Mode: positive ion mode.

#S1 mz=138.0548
strong (>30%): 120.044 [C7H6NO+ (H2O lost)] 138.055 [C7H8NO2+ precursor]
medium (5-30%): 93.070 94.065 [C6H8N+ (CO2 lost)] 95.049 [C6H7O+ (HNCO lost)] 97.065 109.028 [C6H5O2+ (CH3N lost)] 111.044 [C6H7O2+ (HCN lost)] 121.028 [C7H5O2+ (NH3 lost)] 121.076 127.039
weak (<5%): 56.965 83.049 [C5H7O+ (C2HNO lost)] 110.060 [C6H8NO+ (CO lost)]
-> Ion formula C7H8NO2+; adduct and structure open. Retention 37 s.

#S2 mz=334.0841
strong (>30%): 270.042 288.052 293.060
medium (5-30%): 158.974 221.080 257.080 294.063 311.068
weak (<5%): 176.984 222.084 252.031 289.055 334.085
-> Not annotated. Retention 38 s.

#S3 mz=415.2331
strong (>30%): 58.065 [C3H8N+] 312.170 [C18H22N3O2+]
medium (5-30%): 86.096 [C5H12N+] 119.085 132.080 [C9H10N+] 171.149 [C9H19N2O+] 189.102 [C11H13N2O+] 199.144 [C10H19N2O2+] 217.097 [C12H13N2O2+] 238.155 [C12H20N3O2+] 256.180 [C16H22N3+] 302.149 [C16H20N3O3+] 330.180 [C18H24N3O3+ (C4H7NO lost)] 415.233 [C22H31N4O4+ precursor]
-> Neutral formula C22H30N4O4 ([M+H]+); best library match Tentoxin, SMILES CC(C)CC1NC(=O)C(C)N(C)C(=O)CNC(=O)C(=Cc2ccccc2)N(C)C1=O. Regioisomers cannot be ruled out by MS2. Retention 39 s.

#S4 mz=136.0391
strong (>30%): 136.039 [C7H6NO2+ precursor]
medium (5-30%): 94.029 [C5H4NO+ (C2H2O lost)] 108.044 [C6H6NO+ (CO lost)] 109.028 [C6H5O2+ (HCN lost)] 127.039
weak (<5%): 53.039 [C4H5+ (C3HNO2 lost)] 79.054 80.049 [C5H6N+ (C2O2 lost)] 81.070 91.054 93.070 107.049 107.085 109.065
-> Ion formula C7H6NO2+; adduct and structure open. Retention 39 s.

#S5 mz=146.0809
strong (>30%): 72.081 [C4H10N+ (C2H2O3 lost)] 100.075 [C5H10NO+ (CH2O2 lost)]
medium (5-30%): 55.054 [C4H7+ (C2H5NO3 lost)] 91.054 118.065 119.049 122.019 128.049
weak (<5%): 86.096 100.112 101.079 117.070
-> C6H12NO3+; most likely C6H11NO3 as [M+H]+. No structure assigned. Retention 40 s.
Candidates for C6H11NO3 [M+H]+, with the chance of each: 2-formamido-3-methylbutanoic acid, CC(C)C(NC=O)C(=O)O 48%; something else 52%

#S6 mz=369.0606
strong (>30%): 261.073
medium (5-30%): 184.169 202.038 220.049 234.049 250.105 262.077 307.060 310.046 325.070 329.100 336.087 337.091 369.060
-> No confident match or formula. Retention 41 s.

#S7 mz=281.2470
strong (>30%): 55.054 [C4H7+] 57.070 [C4H9+] 69.070 [C5H9+] 81.070 [C6H9+] 83.085 [C6H11+] 95.085 [C7H11+] 97.101 [C7H13+] 109.101 [C8H13+] 111.117 [C8H15+] 133.101 [C10H13+] 147.117 [C11H15+] 158.985 245.226 [C18H29+ (2 H2O lost)] 263.236 [C18H31O+ (H2O lost)]
-> Ion formula C18H33O2+; adduct and structure open. Retention 41 s.

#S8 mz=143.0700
strong (>30%): 72.081 97.065 [C6H9O+ (CH2O2 lost)] 99.044 [C5H7O2+ (C2H4O lost)] 115.086 125.023 125.059 [C7H9O2+ (H2O lost)] 143.070 [C7H11O3+ precursor]
medium (5-30%): 55.054 [C4H7+ (C3H4O3 lost)] 71.049 [C4H7O+ (C3H4O2 lost)] 79.054 [C6H7+ (CH2O2 + H2O lost)] 81.070 [C6H9+ (CH2O3 lost)] 83.049 [C5H7O+ (C2H4O2 lost)] 97.028 [C5H5O2+ (C2H6O lost)] 120.023
-> Ion formula C7H11O3+; adduct and structure open. Retention 41 s.

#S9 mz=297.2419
strong (>30%): 67.054 [C5H7+] 71.085 [C5H11+] 81.070 [C6H9+] 95.085 [C7H11+] 99.080 [C6H11O+] 107.085 [C8H11+] 109.101 [C8H13+] 121.101 [C9H13+] 135.117 [C10H15+] 164.093 165.097 182.063 252.068 279.231 [C18H31O2+ (H2O lost)]
-> Ion formula C18H33O3+; adduct and structure open. Retention 42 s.

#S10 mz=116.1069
strong (>30%): 57.070 [C4H9+ (C2H5NO lost)] 116.107 [C6H14NO+ precursor]
medium (5-30%): 69.070 [C5H9+ (CH5NO lost)] 70.065 [C4H8N+ (C2H6O lost)] 98.096 [C6H12N+ (H2O lost)]
weak (<5%): 55.018 [C3H3O+ (C3H11N lost)] 56.050 [C3H6N+ (C3H8O lost)] 57.034 [C3H5O+ (C3H9N lost)] 71.049 [C4H7O+ (C2H7N lost)] 72.081 [C4H10N+ (C2H4O lost)] 84.044 87.044 88.075 [C4H10NO+ (C2H4 lost)] 98.060
-> Ion formula C6H14NO+; adduct and structure open. Retention 42 s.

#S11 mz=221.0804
strong (>30%): 69.033 [C4H5O+] 111.044 [C6H7O2+] 221.080 [C12H13O4+ precursor]
medium (5-30%): 83.049 [C5H7O+] 193.086 [C11H13O3+ (CO lost)]
weak (<5%): 68.997 137.023 [C7H5O3+ (C5H8O lost)] 149.059 165.054 [C9H9O3+ (C3H4O lost)] 175.075 [C11H11O2+ (CH2O2 lost)] 177.054 [C10H9O3+ (C2H4O lost)] 191.070 [C11H11O3+ (CH2O lost)] 203.069
-> Ion formula C12H13O4+; adduct and structure open. Retention 45 s.

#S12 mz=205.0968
strong (>30%): 146.060 [C9H8NO+ (C2H5NO lost)] 188.070 [C11H10NO2+ (NH3 lost)]
medium (5-30%): 85.028 144.080 [C10H10N+ (CH3NO2 lost)] 159.091 [C10H11N2+ (CH2O2 lost)] 188.034 189.074
weak (<5%): 69.034 97.028 118.065 [C8H8N+ (C3H5NO2 lost)] 127.039 132.081 [C9H10N+ (C2H3NO2 lost)] 170.059 [C11H8NO+ (H2O + NH3 lost)] 177.090
-> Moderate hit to Tryptophan, NC(Cc1c[nH]c2ccccc12)C(=O)O; C11H12N2O2 as [M+H]+. The formula is firmer than the structure. Ambiguous: O=C(O)CNCc1c[nH]c2ccccc12 fits too. Retention 47 s.

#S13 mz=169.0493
strong (>30%): 123.044 [C7H7O2+ (CH2O2 lost)] 169.049 [C8H9O4+ precursor]
medium (5-30%): 79.054 [C6H7+ (C2H2O4 lost)] 95.049 [C6H7O+ (C2H2O3 lost)] 109.028 [C6H5O2+ (C2H4O2 lost)] 151.039 [C8H7O3+ (H2O lost)]
weak (<5%): 81.033 [C5H5O+ (C3H4O3 lost)] 85.028 [C4H5O2+ (C4H4O2 lost)] 107.049 [C7H7O+ (CH2O3 lost)] 110.060 127.039 [C6H7O3+ (C2H2O lost)] 128.951 146.961 152.070
-> Ion formula C8H9O4+; adduct and structure open. Retention 47 s.

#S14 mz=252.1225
strong (>30%): 192.065 [C10H10NO3+ (C3H8O lost)] 252.122 [C13H18NO4+ precursor]
medium (5-30%): 162.067 178.086 [C10H12NO2+ (C3H6O2 lost)] 192.101 [C11H14NO2+ (C2H4O2 lost)] 193.069 203.094 [C12H13NO2+•] 220.096 [C12H14NO3+ (CH4O lost)] 234.112 [C13H16NO3+ (H2O lost)]
weak (<5%): 161.059 [C10H9O2+ (C3H9NO2 lost)] 174.091 193.086 194.080 233.080
-> Ion formula C13H18NO4+; adduct and structure open. Retention 52 s.

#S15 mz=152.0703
strong (>30%): 110.060 [C6H8NO+ (C2H2O lost)] 152.070 [C8H10NO2+ precursor]
medium (5-30%): 79.054 [C6H7+ (C2H3NO2 lost)] 83.049 [C5H7O+ (C3H3NO lost)] 107.049 [C7H7O+ (CH3NO lost)] 111.044 [C6H7O2+ (C2H3N lost)] 123.044 [C7H7O2+ (CH3N lost)] 123.091 135.044 [C8H7O2+ (NH3 lost)] 135.080 135.091
weak (<5%): 107.085 124.047 125.059 [C7H9O2+ (HCN lost)]
-> Ion formula C8H10NO2+; adduct and structure open. Retention 55 s.

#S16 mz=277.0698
strong (>30%): 203.070 [C12H11O3+ (C2H2O3 lost)] 231.065 [C13H11O4+ (CH2O2 lost)] 233.080 [C13H13O4+ (CO2 lost)] 259.060 [C14H11O5+ (H2O lost)] 277.069 [C14H13O6+ precursor]
medium (5-30%): 93.070 [C7H9+] 175.075 [C11H11O2+] 177.091 [C11H13O2+ (C3O4 lost)] 205.086 [C12H13O3+ (C2O3 lost)] 217.086 232.068 235.058 258.084 260.064
-> C14H13O6+; most likely C14H12O6 as [M+H]+. No structure assigned. Retention 55 s.

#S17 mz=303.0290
strong (>30%): 221.080 273.019 [C11H11Cl2N2O2+ (CH2O lost)] 285.018 [C12H11Cl2N2O2+ (H2O lost)]
medium (5-30%): 113.059 [C6H9O2+] 118.065 [C8H8N+] 130.065 [C9H8N+] 146.060 [C9H8NO+] 158.060 [C10H8NO+] 163.086 [C9H11N2O+] 175.086 [C10H11N2O+] 176.070 [C10H10NO2+] 206.036 [C11H9ClNO+ (CH4ClNO2 lost)] 219.031 [C11H8ClN2O+ (CH5ClO2 lost)] 255.008 [C11H9Cl2N2O+ (CH4O2 lost)]
-> C12H13Cl2N2O3+; most likely C12H12Cl2N2O3 as [M+H]+. No structure assigned. Retention 57 s.

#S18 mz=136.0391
strong (>30%): 108.044 [C6H6NO+ (CO lost)] 136.039 [C7H6NO2+ precursor]
medium (5-30%): 80.049 [C5H6N+ (C2O2 lost)] 109.028 [C6H5O2+ (HCN lost)] 127.039
weak (<5%): 53.039 [C4H5+ (C3HNO2 lost)] 79.054 81.070 91.054 94.029 [C5H4NO+ (C2H2O lost)] 107.049 109.064 123.031 [C6H5NO2+•] 126.055
-> Ion formula C7H6NO2+; adduct and structure open. Possibly formed in the source. Retention 60 s.

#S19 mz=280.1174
strong (>30%): 133.065 [C9H9O+] 148.039 [C8H6NO2+] 161.059 [C10H9O2+] 176.070 [C10H10NO2+] 192.065 [C10H10NO3+ (C4H8O2 lost)] 208.096 [C11H14NO3+ (C3H4O2 lost)]
medium (5-30%): 105.070 [C8H9+] 148.075 [C9H10NO+] 151.075 [C9H11O2+] 159.080 [C11H11O+] 161.096 [C11H13O+] 187.075 [C12H11O2+ (C2H7NO3 lost)] 189.092 [C12H13O2+ (C2H5NO3 lost)] 202.086 [C12H12NO2+ (C2H6O3 lost)]
-> Ion formula C14H18NO5+; adduct and structure open. Retention 61 s.

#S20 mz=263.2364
strong (>30%): 81.070 [C6H9+] 95.085 [C7H11+] 107.085 [C8H11+] 109.101 [C8H13+] 245.226 [C18H29+ (H2O lost)] 263.236 [C18H31O+ precursor]
medium (5-30%): 67.054 [C5H7+] 107.049 [C7H7O+] 133.101 [C10H13+] 147.117 [C11H15+] 163.075 175.039 176.070 177.091
-> Ion formula C18H31O+; adduct and structure open. Retention 61 s.

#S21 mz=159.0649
strong (>30%): 69.033 [C4H5O+ (C3H6O3 lost)] 83.049 [C5H7O+ (C2H4O3 lost)] 95.049 [C6H7O+ (CH2O2 + H2O lost)] 97.028 [C5H5O2+ (C2H6O2 lost)] 141.054 [C7H9O3+ (H2O lost)] 159.065 [C7H11O4+ precursor]
medium (5-30%): 67.054 [C5H7+ (C2H4O4 lost)] 85.028 [C4H5O2+ (C3H6O2 lost)] 95.085 99.044 [C5H7O2+ (C2H4O2 lost)] 101.023 [C4H5O3+ (C3H6O lost)] 113.059 [C6H9O2+ (CH2O2 lost)] 113.963 115.039 [C5H7O3+ (C2H4O lost)]
-> Ion formula C7H11O4+; adduct and structure open. Retention 65 s.

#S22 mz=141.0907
strong (>30%): 67.054 [C5H7+ (C3H6O2 lost)] 81.070 [C6H9+ (C2H4O2 lost)] 95.049 [C6H7O+ (C2H6O lost)] 95.085 [C7H11+ (CH2O2 lost)] 123.080 [C8H11O+ (H2O lost)] 141.091 [C8H13O2+ precursor]
medium (5-30%): 72.081 81.033 [C5H5O+ (C3H8O lost)] 83.049 [C5H7O+ (C3H6O lost)] 97.065 [C6H9O+ (C2H4O lost)] 113.059 [C6H9O2+ (C2H4 lost)] 113.963 123.044 131.974
-> Ion formula C8H13O2+; adduct and structure open. Retention 70 s.

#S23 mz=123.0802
strong (>30%): 95.049 [C6H7O+ (C2H4 lost)] 123.080 [C8H11O+ precursor]
medium (5-30%): 67.054 [C5H7+ (C3H4O lost)] 79.054 [C6H7+ (C2H4O lost)] 80.049 81.070 [C6H9+ (C2H2O lost)] 94.065 95.085 [C7H11+ (CO lost)] 96.044 96.052
weak (<5%): 53.039 93.070
-> Ion formula C8H11O+; adduct and structure open. Retention 72 s.

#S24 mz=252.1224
strong (>30%): 192.065 [C10H10NO3+ (C3H8O lost)] 252.122 [C13H18NO4+ precursor]
medium (5-30%): 162.067 178.086 [C10H12NO2+ (C3H6O2 lost)] 192.101 [C11H14NO2+ (C2H4O2 lost)] 193.068 203.094 [C12H13NO2+•] 220.096 [C12H14NO3+ (CH4O lost)] 234.112 [C13H16NO3+ (H2O lost)]
weak (<5%): 161.059 [C10H9O2+ (C3H9NO2 lost)] 179.070 191.070 193.086 233.080
-> Ion formula C13H18NO4+; adduct and structure open. Retention 73 s.

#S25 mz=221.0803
strong (>30%): 69.033 [C4H5O+] 111.044 [C6H7O2+] 221.080 [C12H13O4+ precursor]
medium (5-30%): 175.075 [C11H11O2+ (CH2O2 lost)] 193.086 [C11H13O3+ (CO lost)]
weak (<5%): 83.049 [C5H7O+] 137.023 [C7H5O3+ (C5H8O lost)] 137.060 [C8H9O2+ (C4H4O2 lost)] 147.080 [C10H11O+ (C2H2O3 lost)] 165.054 [C9H9O3+ (C3H4O lost)] 177.054 [C10H9O3+ (C2H4O lost)] 179.070 [C10H11O3+ (C2H2O lost)] 191.071 [C11H11O3+ (CH2O lost)] 203.070 [C12H11O3+ (H2O lost)]
-> Ion formula C12H13O4+; adduct and structure open. Retention 78 s.

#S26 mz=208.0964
strong (>30%): 148.039 [C8H6NO2+ (C3H8O lost)] 176.070 [C10H10NO2+ (CH4O lost)] 208.096 [C11H14NO3+ precursor]
medium (5-30%): 120.081 [C8H10N+ (C3H4O3 lost)] 130.065 [C9H8N+ (C2H6O3 lost)] 133.065 [C9H9O+ (C2H5NO2 lost)] 148.075 [C9H10NO+ (C2H4O2 lost)] 158.060 [C10H8NO+ (CH6O2 lost)] 161.047 161.059 [C10H9O2+ (CH5NO lost)]
weak (<5%): 131.049 [C9H7O+ (C2H7NO2 lost)] 133.052 135.044 [C8H7O2+ (C3H7NO lost)] 159.044 [C10H7O2+ (CH7NO lost)]
-> Ion formula C11H14NO3+; adduct and structure open. Retention 78 s.

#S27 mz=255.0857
strong (>30%): 193.049 [C10H9O4+ (C2H6O2 lost)] 211.060 [C10H11O5+ (C2H4O lost)] 255.086 [C12H15O6+ precursor]
medium (5-30%): 137.059 [C8H9O2+] 151.002 165.054 [C9H9O3+ (C3H6O3 lost)] 165.066 167.034 [C8H7O4+ (C4H8O2 lost)] 194.053 195.078
weak (<5%): 131.073 152.070 171.029 237.076 [C12H13O5+ (H2O lost)]
-> C12H15O6+; most likely C12H14O6 as [M+H]+. No structure assigned. Retention 79 s.

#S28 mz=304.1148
strong (>30%): 113.059 [C6H9O2+] 304.115 [C14H19NNaO5+ precursor]
medium (5-30%): 221.081 [C12H13O4+ (C2H6NNaO lost)] 238.083 273.097 274.104 [C13H17NNaO4+ (CH2O lost)] 286.068
weak (<5%): 69.033 [C4H5O+] 172.039 230.091 231.099 [C12H16NaO3+ (C2H3NO2 lost)] 256.094 275.016
-> C14H19NNaO5+; most likely C14H19NO5 as [M+Na]+. No structure assigned. Retention 80 s.

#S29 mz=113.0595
strong (>30%): 69.033 [C4H5O+ (C2H4O lost)] 113.059 [C6H9O2+ precursor]
medium (5-30%): 67.054 [C5H7+ (CH2O2 lost)] 68.049 70.029 71.049 [C4H7O+ (C2H2O lost)] 72.937 90.947 95.049 [C6H7O+ (H2O lost)] 96.008 96.081
weak (<5%): 79.054 85.065 [C5H9O+ (CO lost)] 95.013
-> Ion formula C6H9O2+; adduct and structure open. Retention 80 s.
Candidates for C6H10O3 [M+H-H2O]+, with the chance of each: (Hydroxyethyl)methacrylate, C=C(C)C(=O)OCCO 14%; something else 86%

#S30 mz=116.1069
strong (>30%): 57.070 [C4H9+ (C2H5NO lost)] 116.107 [C6H14NO+ precursor]
medium (5-30%): 60.045 [C2H6NO+ (C4H8 lost)] 69.070 [C5H9+ (CH5NO lost)] 70.065 [C4H8N+ (C2H6O lost)] 98.096 [C6H12N+ (H2O lost)]
weak (<5%): 57.034 [C3H5O+ (C3H9N lost)] 70.073 71.049 [C4H7O+ (C2H7N lost)] 73.065 [C4H9O+ (C2H5N lost)] 88.075 [C4H10NO+ (C2H4 lost)] 97.065 98.060 100.112
-> Ion formula C6H14NO+; adduct and structure open. Retention 82 s.

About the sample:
Organism: Alternaria
Instrument: Q Exactive
Preparation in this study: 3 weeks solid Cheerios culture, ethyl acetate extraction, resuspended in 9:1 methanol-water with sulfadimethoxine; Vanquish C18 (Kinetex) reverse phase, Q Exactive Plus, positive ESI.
Extract: ethyl acetate
Method: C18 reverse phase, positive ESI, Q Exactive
Material: fungal culture extract
Time: 3 weeks
Project: Chemical and Genetic Fungal Diversity
Keywords: LCMS, ALTERNARIA
Repository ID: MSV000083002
